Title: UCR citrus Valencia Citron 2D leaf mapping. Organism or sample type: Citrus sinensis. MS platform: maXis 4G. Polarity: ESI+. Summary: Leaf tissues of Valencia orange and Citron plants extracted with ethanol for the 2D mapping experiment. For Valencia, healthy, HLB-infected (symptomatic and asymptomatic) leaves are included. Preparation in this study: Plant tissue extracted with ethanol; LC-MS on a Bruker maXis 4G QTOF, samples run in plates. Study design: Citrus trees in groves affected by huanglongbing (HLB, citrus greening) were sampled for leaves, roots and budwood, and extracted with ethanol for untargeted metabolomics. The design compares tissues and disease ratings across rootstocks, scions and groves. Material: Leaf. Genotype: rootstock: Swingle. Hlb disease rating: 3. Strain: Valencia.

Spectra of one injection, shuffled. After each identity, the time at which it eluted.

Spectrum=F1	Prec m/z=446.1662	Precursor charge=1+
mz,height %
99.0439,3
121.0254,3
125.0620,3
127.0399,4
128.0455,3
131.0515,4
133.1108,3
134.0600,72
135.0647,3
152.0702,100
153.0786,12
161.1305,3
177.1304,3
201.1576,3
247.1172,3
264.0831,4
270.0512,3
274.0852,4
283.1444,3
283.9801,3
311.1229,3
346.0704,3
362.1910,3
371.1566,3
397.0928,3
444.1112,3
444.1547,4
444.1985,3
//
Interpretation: Ion C19H28NO11+, likely [M+H]+ of C19H27NO11; structure open. Confidence 0.92. Eluted at 2.2 min.
Peak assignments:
- 127.0399 C6H7O3+
- 134.0600 C8H8NO+
- 152.0702 C8H10NO2+
Ranked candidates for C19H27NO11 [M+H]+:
- Lucuminamide, NC(=O)C(OC1OC(COC2OCC(O)C(O)C2O)C(O)C(O)C1O)c1ccccc1, p=0.07
- CNc1ccccc1C(=O)OC1OC(COC2OCC(O)C(O)C2O)C(O)C(O)C1O (in silico), p=0.05
- CNc1ccccc1C(=O)OC1OC(COC2OCC(O)(CO)C2O)C(O)C(O)C1O (in silico), p=0.03
- something else, p=0.85

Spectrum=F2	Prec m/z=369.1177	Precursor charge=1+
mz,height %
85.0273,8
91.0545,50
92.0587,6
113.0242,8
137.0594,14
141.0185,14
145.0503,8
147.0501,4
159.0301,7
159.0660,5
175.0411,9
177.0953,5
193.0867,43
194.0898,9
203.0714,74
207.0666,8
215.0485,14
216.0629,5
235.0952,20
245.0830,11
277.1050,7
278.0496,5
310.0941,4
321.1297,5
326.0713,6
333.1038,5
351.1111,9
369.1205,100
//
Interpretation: The ion is C17H21O9+. Confidence 0.95. Eluted at 2.0 min.
Peak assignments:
- 85.0273 C4H5O2+
- 91.0545 C7H7+
- 113.0242 C5H5O3+
- 137.0594 C8H9O2+
- 141.0185 C6H5O4+
- 145.0503 C6H9O4+
- 159.0301 C6H7O5+
- 159.0660 C7H11O4+
- 193.0867 C11H13O3+ (loss of C6H8O6)
- 203.0714 C12H11O3+ (loss of C5H10O6)
- 207.0666 C11H11O4+ (loss of C6H10O5)
- 235.0952 C13H15O4+ (loss of C4H6O5)
- 245.0830 C14H13O4+ (loss of C3H8O5)
- 277.1050 C15H17O5+ (loss of C2H4O4)
- 369.1205 precursor

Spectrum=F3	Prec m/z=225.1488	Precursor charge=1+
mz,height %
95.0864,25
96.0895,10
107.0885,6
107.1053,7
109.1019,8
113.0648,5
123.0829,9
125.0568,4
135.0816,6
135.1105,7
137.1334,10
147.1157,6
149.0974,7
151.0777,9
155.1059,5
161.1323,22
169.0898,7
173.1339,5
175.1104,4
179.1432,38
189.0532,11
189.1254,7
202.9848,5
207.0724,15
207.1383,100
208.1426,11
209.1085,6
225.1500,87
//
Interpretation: The ion is C13H21O3+. May be an in-source fragment. Confidence 1.00. Eluted at 2.3 min.
Peak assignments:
- 95.0864 C7H11+ (loss of C6H10O3)
- 109.1019 C8H13+ (loss of C5H8O3)
- 135.0816 C9H11O+ (loss of C4H10O2)
- 137.1334 C10H17+ (loss of C3H4O3)
- 147.1157 C11H15+ (loss of C2H6O3)
- 149.0974 C10H13O+ (loss of C3H8O2)
- 155.1059 C9H15O2+ (loss of C4H6O)
- 161.1323 C12H17+ (loss of CH2O2 + H2O)
- 175.1104 C12H15O+ (loss of CH6O2)
- 179.1432 C12H19O+ (loss of CH2O2)
- 207.1383 C13H19O2+ (loss of H2O)
- 225.1500 precursor

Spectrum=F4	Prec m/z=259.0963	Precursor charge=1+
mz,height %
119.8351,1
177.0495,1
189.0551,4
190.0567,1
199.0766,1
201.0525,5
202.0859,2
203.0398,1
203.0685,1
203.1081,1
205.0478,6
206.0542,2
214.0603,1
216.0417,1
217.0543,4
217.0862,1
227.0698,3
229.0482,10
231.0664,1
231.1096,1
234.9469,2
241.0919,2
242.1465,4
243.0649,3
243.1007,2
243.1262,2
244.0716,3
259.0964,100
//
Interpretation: The ion is C15H15O4+. Confidence 0.99. Eluted at 1.0 min.
Peak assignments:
- 189.0551 C11H9O3+ (loss of C4H6O)
- 199.0766 C13H11O2+ (loss of C2H4O2)
- 203.0685 C12H11O3+ (loss of C3H4O)
- 203.1081 C13H15O2+ (loss of C2O2)
- 205.0478 C11H9O4+ (loss of C4H6)
- 217.0862 C13H13O3+ (loss of C2H2O)
- 227.0698 C14H11O3+ (loss of CH4O)
- 229.0482 C13H9O4+ (loss of C2H6)
- 231.0664 C13H11O4+ (loss of C2H4)
- 243.0649 C14H11O4+ (loss of CH4)
- 259.0964 precursor
Ranked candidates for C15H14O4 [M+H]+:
- 5-Methoxyseselin, COc1cc2c(c3oc(=O)ccc13)C=CC(C)(C)O2, p=0.09
- Ptaeroxylin, CC1=CCc2c(cc3oc(C)cc(=O)c3c2O)OC1, p=0.06
- something else, p=0.85

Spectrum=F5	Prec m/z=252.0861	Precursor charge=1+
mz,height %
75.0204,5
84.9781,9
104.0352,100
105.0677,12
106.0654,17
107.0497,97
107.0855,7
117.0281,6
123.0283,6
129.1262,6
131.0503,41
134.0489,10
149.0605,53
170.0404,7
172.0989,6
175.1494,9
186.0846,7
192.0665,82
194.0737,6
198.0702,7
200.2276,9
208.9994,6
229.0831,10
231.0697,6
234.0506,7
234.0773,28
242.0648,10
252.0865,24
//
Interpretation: Ion C12H14NO5+, likely [M+H]+ of C12H13NO5; structure open. Confidence 0.95. Eluted at 1.8 min.
Peak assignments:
- 104.0352 C3H6NO3+ (loss of C9H8O2)
- 106.0654 C7H8N+ (loss of C5H6O5)
- 107.0497 C7H7O+ (loss of C5H7NO4)
- 107.0855 C8H11+ (loss of C4H3NO5)
- 123.0283 C3H7O5+ (loss of C9H7N)
- 131.0503 C9H7O+ (loss of C3H7NO4)
- 149.0605 C9H9O2+ (loss of C3H5NO3)
- 192.0665 C10H10NO3+ (loss of C2H4O2)
- 234.0773 C12H12NO4+ (loss of H2O)
- 252.0865 precursor
Ranked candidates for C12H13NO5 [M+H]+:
- O=C(O)CC(=O)NC(CC(=O)O)c1ccccc1 (in silico), p=0.21
- something else, p=0.79

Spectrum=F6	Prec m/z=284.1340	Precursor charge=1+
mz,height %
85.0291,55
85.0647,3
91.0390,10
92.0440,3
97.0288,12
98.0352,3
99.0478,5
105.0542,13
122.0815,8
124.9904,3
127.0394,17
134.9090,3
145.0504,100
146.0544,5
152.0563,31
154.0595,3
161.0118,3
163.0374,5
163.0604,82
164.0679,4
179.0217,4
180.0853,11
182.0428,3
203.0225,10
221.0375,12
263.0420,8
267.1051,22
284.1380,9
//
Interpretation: The ion is C10H22NO8+. Confidence 0.99. Eluted at 0.6 min.
Peak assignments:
- 85.0291 C4H5O2+ (loss of C6H17NO6)
- 91.0390 C3H7O3+ (loss of C7H15NO5)
- 97.0288 C5H5O2+ (loss of C5H17NO6)
- 105.0542 C4H9O3+ (loss of C6H13NO5)
- 127.0394 C6H7O3+ (loss of C4H15NO5)
- 145.0504 C6H9O4+ (loss of C4H13NO4)
- 152.0563 C4H10NO5+ (loss of C6H12O3)
- 163.0604 C6H11O5+ (loss of C4H11NO3)
- 180.0853 C6H14NO5+ (loss of C4H8O3)

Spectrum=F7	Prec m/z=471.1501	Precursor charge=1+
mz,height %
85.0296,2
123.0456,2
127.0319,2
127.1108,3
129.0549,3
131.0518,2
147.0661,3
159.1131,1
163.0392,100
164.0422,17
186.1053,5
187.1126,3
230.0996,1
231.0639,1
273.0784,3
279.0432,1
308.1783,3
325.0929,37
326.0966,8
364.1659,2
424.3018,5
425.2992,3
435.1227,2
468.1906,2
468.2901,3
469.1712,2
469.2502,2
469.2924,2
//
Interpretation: Ion C21H27O12+, likely [M+H]+ of C21H26O12; structure open. Confidence 0.95. Eluted at 1.6 min.
Peak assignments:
- 163.0392 C9H7O3+
- 325.0929 C15H17O8+ (loss of C6H10O4)
Ranked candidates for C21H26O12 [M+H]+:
- CC1OC(OCC2OC(Oc3ccc4ccc(=O)oc4c3)C(O)C(O)C2O)C(O)C(O)C1O, p=0.43
- CC1OC(OC2C(Oc3ccc4ccc(=O)oc4c3)OC(CO)C(O)C2O)C(O)C(O)C1O, p=0.06
- something else, p=0.51

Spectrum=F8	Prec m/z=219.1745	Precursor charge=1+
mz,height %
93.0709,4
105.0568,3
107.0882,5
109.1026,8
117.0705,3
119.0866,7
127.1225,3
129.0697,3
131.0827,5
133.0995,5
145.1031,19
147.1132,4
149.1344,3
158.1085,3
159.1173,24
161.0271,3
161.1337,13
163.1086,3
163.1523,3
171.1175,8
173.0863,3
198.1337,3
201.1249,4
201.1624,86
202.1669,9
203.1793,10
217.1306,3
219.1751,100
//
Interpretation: The ion is C15H23O+. Confidence 1.00. Eluted at 1.9 min.
Peak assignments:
- 93.0709 C7H9+ (loss of C8H14O)
- 109.1026 C8H13+ (loss of C7H10O)
- 119.0866 C9H11+ (loss of C6H12O)
- 159.1173 C12H15+ (loss of C3H8O)
- 161.1337 C12H17+ (loss of C3H6O)
- 171.1175 C13H15+ (loss of C2H8O)
- 201.1624 C15H21+ (loss of H2O)
- 219.1751 precursor

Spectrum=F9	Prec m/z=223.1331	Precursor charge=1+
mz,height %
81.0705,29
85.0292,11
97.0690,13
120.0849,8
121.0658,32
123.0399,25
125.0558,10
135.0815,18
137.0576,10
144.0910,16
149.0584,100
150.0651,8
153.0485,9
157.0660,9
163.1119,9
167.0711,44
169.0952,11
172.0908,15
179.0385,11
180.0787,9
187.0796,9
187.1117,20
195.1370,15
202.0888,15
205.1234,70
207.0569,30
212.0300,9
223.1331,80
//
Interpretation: The ion is C13H19O3+. Confidence 0.98. Eluted at 1.8 min.
Peak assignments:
- 81.0705 C6H9+ (loss of C7H10O3)
- 85.0292 C4H5O2+ (loss of C9H14O)
- 121.0658 C8H9O+ (loss of C5H10O2)
- 135.0815 C9H11O+ (loss of C4H8O2)
- 149.0584 C9H9O2+ (loss of C4H10O)
- 157.0660 C11H9O+ (loss of C2H10O2)
- 163.1119 C11H15O+ (loss of C2H4O2)
- 167.0711 C9H11O3+ (loss of C4H8)
- 187.1117 C13H15O+ (loss of 2 H2O)
- 195.1370 C12H19O2+ (loss of CO)
- 205.1234 C13H17O2+ (loss of H2O)
- 223.1331 precursor

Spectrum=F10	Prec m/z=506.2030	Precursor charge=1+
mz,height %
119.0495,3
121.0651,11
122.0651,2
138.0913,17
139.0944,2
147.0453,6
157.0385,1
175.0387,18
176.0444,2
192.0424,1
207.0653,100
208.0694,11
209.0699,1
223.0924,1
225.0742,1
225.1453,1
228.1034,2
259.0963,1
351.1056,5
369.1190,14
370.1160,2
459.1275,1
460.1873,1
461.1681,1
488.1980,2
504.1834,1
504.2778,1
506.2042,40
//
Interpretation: Ion C25H32NO10+, likely [M+H]+ of C25H31NO10; structure open. Confidence 0.98. Eluted at 2.2 min.
Peak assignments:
- 121.0651 C8H9O+
- 138.0913 C8H12NO+
- 147.0453 C9H7O2+
- 175.0387 C10H7O3+
- 207.0653 C11H11O4+
- 351.1056 C17H19O8+ (loss of C8H13NO2)
- 369.1190 C17H21O9+ (loss of C8H11NO)
- 506.2042 precursor
Ranked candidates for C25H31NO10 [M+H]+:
- COc1cc(C=CC(=O)OCC2OC(Oc3ccc(CCN)cc3)C(O)C(O)C2O)cc(OC)c1O (in silico), p=0.19
- something else, p=0.81

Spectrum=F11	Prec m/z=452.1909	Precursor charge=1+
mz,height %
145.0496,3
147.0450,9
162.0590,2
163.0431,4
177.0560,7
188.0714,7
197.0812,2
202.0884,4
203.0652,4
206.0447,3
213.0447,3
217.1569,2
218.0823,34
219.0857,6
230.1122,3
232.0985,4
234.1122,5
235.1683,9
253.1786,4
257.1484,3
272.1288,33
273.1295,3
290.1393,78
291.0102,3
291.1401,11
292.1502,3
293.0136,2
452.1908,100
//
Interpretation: Ion C22H30NO9+, likely [M+H]+ of C22H29NO9; structure open. Likely class: Quinolines and derivatives. Confidence 0.93. Eluted at 1.5 min.
Peak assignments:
- 145.0496 C6H9O4+
- 147.0450 C9H7O2+
- 177.0560 C10H9O3+
- 188.0714 C11H10NO2+
- 218.0823 C12H12NO3+
- 232.0985 C13H14NO3+
- 234.1122 C13H16NO3+
- 235.1683 C15H23O2+
- 253.1786 C15H25O3+ (loss of C7H5NO6)
- 272.1288 C16H18NO3+ (loss of C6H12O6)
- 290.1393 C16H20NO4+ (loss of C6H10O5)
- 452.1908 precursor

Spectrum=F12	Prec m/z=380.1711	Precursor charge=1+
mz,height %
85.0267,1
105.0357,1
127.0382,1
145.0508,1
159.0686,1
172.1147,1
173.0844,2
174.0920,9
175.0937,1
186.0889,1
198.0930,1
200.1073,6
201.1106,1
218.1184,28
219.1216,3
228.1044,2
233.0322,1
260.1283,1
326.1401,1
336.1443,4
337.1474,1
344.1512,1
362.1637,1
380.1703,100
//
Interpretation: Ion C19H26NO7+, likely [M+H]+ of C19H25NO7; structure open. Confidence 0.97. Eluted at 1.6 min.
Peak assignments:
- 174.0920 C11H12NO+
- 200.1073 C13H14NO+ (loss of C6H12O6)
- 218.1184 C13H16NO2+ (loss of C6H10O5)
- 336.1443 C17H22NO6+ (loss of C2H4O)
- 380.1703 precursor

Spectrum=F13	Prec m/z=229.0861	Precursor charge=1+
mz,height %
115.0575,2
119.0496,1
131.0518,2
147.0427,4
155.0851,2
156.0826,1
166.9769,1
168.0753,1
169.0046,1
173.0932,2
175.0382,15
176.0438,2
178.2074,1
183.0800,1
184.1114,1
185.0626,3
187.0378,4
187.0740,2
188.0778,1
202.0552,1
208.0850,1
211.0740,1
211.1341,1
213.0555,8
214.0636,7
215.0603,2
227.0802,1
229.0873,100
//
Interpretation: Ion C14H13O3+, likely [M+H]+ of C14H12O3; structure open. Confidence 0.90. Eluted at 1.1 min.
Peak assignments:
- 119.0496 C8H7O+ (loss of C6H6O2)
- 147.0427 C9H7O2+ (loss of C5H6O)
- 155.0851 C12H11+ (loss of C2H2O3)
- 175.0382 C10H7O3+ (loss of C4H6)
- 183.0800 C13H11O+ (loss of CH2O2)
- 187.0378 C11H7O3+ (loss of C3H6)
- 187.0740 C12H11O2+ (loss of C2H2O)
- 211.0740 C14H11O2+ (loss of H2O)
- 213.0555 C13H9O3+ (loss of CH4)
Ranked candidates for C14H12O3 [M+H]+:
- Seselin, CC1(C)C=Cc2c(ccc3ccc(=O)oc23)O1, p=0.18
- Xanthyletin, CC1(C)C=Cc2cc3ccc(=O)oc3cc2O1, p=0.11
- something else, p=0.71

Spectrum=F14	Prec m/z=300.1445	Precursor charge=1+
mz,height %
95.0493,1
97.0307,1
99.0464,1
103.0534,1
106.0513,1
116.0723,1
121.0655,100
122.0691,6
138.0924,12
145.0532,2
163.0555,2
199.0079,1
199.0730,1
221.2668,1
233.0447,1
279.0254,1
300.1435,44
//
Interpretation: Ion C14H22NO6+, likely [M+H]+ of C14H21NO6; structure open. Confidence 0.99. Eluted at 0.4 min.
Peak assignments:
- 121.0655 C8H9O+ (loss of C6H13NO5)
- 138.0924 C8H12NO+ (loss of C6H10O5)
- 300.1435 precursor
Ranked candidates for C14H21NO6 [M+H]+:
- NCCc1ccc(OC2OC(CO)C(O)C(O)C2O)cc1 (in silico), p=0.15
- something else, p=0.85

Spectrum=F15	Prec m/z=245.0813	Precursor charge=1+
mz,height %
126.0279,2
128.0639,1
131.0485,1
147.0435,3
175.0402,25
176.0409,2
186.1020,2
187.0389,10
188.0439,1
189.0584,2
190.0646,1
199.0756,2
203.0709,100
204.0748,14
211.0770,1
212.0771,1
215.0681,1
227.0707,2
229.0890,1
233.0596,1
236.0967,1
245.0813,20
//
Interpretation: The ion is C14H13O4+. Likely class: Coumarins and derivatives. May be an in-source fragment. Confidence 1.00. Eluted at 2.1 min.
Peak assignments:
- 175.0402 C10H7O3+ (loss of C4H6O)
- 187.0389 C11H7O3+ (loss of C3H6O)
- 203.0709 C12H11O3+ (loss of C2H2O)
- 245.0813 precursor

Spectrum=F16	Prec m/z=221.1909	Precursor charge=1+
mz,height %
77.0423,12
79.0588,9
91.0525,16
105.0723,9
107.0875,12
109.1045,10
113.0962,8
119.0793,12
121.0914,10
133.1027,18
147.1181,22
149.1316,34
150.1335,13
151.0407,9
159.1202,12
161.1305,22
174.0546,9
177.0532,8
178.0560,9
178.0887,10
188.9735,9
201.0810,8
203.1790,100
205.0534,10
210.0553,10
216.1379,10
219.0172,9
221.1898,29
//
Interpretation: The ion is C15H25O+. Confidence 0.97. Eluted at 1.9 min.
Peak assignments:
- 113.0962 C7H13O+ (loss of C8H12)
- 133.1027 C10H13+ (loss of C5H12O)
- 147.1181 C11H15+ (loss of C4H10O)
- 149.1316 C11H17+ (loss of C4H8O)
- 203.1790 C15H23+ (loss of H2O)
- 221.1898 precursor

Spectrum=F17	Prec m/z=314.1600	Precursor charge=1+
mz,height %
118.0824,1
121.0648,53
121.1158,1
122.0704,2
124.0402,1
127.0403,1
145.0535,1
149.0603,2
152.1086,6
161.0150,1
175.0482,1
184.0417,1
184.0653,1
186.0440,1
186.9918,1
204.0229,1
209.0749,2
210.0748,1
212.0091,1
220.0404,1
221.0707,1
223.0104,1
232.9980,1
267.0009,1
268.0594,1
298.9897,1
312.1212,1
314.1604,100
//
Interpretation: Ion C15H24NO6+, likely [M+H]+ of C15H23NO6; structure open. Confidence 0.94. Eluted at 0.4 min.
Peak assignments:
- 121.0648 C8H9O+ (loss of C7H15NO5)
- 152.1086 C9H14NO+ (loss of C6H10O5)
- 314.1604 precursor
Ranked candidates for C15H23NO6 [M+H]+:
- CNCCc1ccc(OC2OC(CO)C(O)C(O)C2O)cc1 (in silico), p=0.23
- something else, p=0.77

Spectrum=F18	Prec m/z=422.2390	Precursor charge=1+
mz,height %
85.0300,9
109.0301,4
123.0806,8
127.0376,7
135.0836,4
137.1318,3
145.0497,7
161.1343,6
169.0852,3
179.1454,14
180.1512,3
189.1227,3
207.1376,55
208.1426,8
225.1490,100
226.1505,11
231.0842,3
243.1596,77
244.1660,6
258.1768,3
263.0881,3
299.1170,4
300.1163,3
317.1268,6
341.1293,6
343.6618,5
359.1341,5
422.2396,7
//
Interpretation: Ion C19H36NO9+, likely [M+NH4]+ of C19H32O9; structure open. Confidence 0.95. Eluted at 2.3 min.
Peak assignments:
- 85.0300 C4H5O2+
- 123.0806 C8H11O+
- 127.0376 C6H7O3+
- 145.0497 C6H9O4+
- 207.1376 C13H19O2+
- 225.1490 C13H21O3+ (loss of C6H15NO6)
- 243.1596 C13H23O4+ (loss of C6H13NO5)
- 422.2396 precursor
